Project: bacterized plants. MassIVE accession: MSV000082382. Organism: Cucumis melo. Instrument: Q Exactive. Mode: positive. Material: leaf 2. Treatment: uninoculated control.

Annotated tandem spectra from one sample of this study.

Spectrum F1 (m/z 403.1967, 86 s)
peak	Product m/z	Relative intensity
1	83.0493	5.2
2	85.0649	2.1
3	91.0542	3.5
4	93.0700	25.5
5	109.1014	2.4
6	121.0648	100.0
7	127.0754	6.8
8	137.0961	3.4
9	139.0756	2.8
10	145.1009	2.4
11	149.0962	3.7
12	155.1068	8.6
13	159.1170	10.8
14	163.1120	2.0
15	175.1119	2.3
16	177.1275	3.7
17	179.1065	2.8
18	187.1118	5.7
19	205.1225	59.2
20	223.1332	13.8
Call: C19H31O9+; most likely C19H30O9 as [M+H]+. No structure assigned. Confidence 0.84.
Fragment ions: m/z 223.1332 C13H19O3+ | m/z 205.1225 C13H17O2+ | m/z 187.1118 C13H15O+ | m/z 159.1170 C12H15+ | m/z 155.1068 C9H15O2+ | m/z 127.0754 C7H11O2+ | m/z 121.0648 C8H9O+ | m/z 93.0700 C7H9+ | m/z 83.0493 C5H7O+

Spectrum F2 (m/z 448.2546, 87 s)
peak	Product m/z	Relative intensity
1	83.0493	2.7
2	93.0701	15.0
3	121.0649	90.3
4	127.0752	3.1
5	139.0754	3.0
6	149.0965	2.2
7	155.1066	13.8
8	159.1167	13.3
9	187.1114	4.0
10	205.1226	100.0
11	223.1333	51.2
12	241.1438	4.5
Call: Best ion formula, uncertain: C21H38NO9+. Confidence 0.60.
Fragment ions: m/z 241.1438 C13H21O4+ | m/z 223.1333 C13H19O3+ | m/z 205.1226 C13H17O2+ | m/z 159.1167 C12H15+ | m/z 155.1066 C9H15O2+ | m/z 121.0649 C8H9O+ | m/z 93.0701 C7H9+

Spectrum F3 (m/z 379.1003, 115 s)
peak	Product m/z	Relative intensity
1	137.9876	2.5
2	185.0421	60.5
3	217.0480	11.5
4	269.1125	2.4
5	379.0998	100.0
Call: C16H20NaO9+; most likely C16H20O9 as [M+Na]+. No structure assigned. Confidence 0.97.
Fragment ions: m/z 379.0998 C16H20NaO9+ (precursor) | m/z 217.0480 C10H10NaO4+ | m/z 185.0421 C6H10NaO5+
Possible structures for C16H20O9 [M+Na]+ (probability): 0.12 Feruloyl Hexoside, COc1cc(C=CC(=O)OC2OC(CO)C(O)C(O)C2O)ccc1O | 0.10 COc1cc(C=CC(=O)O)ccc1OC1OC(CO)C(O)C(O)C1O | 0.04 COc1ccc(C=CC(=O)O)cc1OC1OC(CO)C(O)C(O)C1O | 0.74 none of these

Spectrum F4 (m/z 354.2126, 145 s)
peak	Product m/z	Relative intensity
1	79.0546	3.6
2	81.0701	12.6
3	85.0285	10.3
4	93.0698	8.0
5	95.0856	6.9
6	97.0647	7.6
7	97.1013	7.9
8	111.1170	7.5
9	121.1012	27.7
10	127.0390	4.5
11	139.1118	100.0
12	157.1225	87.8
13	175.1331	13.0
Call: C15H32NO8+; most likely C15H28O8 as [M+NH4]+. No structure assigned. Confidence 0.98.
Fragment ions: m/z 175.1331 C9H19O3+ | m/z 157.1225 C9H17O2+ | m/z 139.1118 C9H15O+ | m/z 127.0390 C6H7O3+ | m/z 121.1012 C9H13+ | m/z 111.1170 C8H15+ | m/z 97.1013 C7H13+ | m/z 97.0647 C6H9O+ | m/z 95.0856 C7H11+ | m/z 93.0698 C7H9+ | m/z 85.0285 C4H5O2+ | m/z 81.0701 C6H9+

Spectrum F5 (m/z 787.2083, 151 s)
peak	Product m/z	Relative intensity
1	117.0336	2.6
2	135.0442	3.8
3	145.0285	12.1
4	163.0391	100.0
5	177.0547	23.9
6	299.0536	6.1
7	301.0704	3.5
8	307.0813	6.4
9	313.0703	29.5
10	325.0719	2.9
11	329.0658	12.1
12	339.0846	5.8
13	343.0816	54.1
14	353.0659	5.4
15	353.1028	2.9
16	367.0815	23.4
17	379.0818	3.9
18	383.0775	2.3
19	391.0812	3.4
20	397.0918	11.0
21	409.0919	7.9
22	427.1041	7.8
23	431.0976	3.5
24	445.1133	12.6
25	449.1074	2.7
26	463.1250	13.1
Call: C37H39O19+; most likely C37H38O19 as [M+H]+. No structure assigned. Likely class: Flavonoids. Confidence 0.99.
Fragment ions: m/z 463.1250 C22H23O11+ | m/z 445.1133 C22H21O10+ | m/z 427.1041 C22H19O9+ | m/z 409.0919 C22H17O8+ | m/z 397.0918 C21H17O8+ | m/z 367.0815 C20H15O7+ | m/z 353.0659 C19H13O7+ | m/z 343.0816 C18H15O7+ | m/z 329.0658 C17H13O7+ | m/z 313.0703 C17H13O6+ | m/z 307.0813 C15H15O7+ | m/z 177.0547 C10H9O3+ | m/z 163.0391 C9H7O3+ | m/z 145.0285 C9H5O2+
Possible structures for C37H38O19 [M+H]+ (probability): 0.09 COc1cc(-c2cc(=O)c3c(O)c(C4OC(CO)C(O)C(O)C4OC4OC(COC(=O)C=Cc5ccc(O)c(O)c5)C(O)C(O)C4O)c(O)cc3o2)ccc1O (in silico) | 0.06 COc1cc2oc(-c3ccc(O)c(O)c3)cc(=O)c2c(O)c1C1OC(CO)C(O)C(O)C1OC1OC(COC(=O)C=Cc2ccc(O)c(O)c2)C(O)C(O)C1O (in silico) | 0.85 none of these
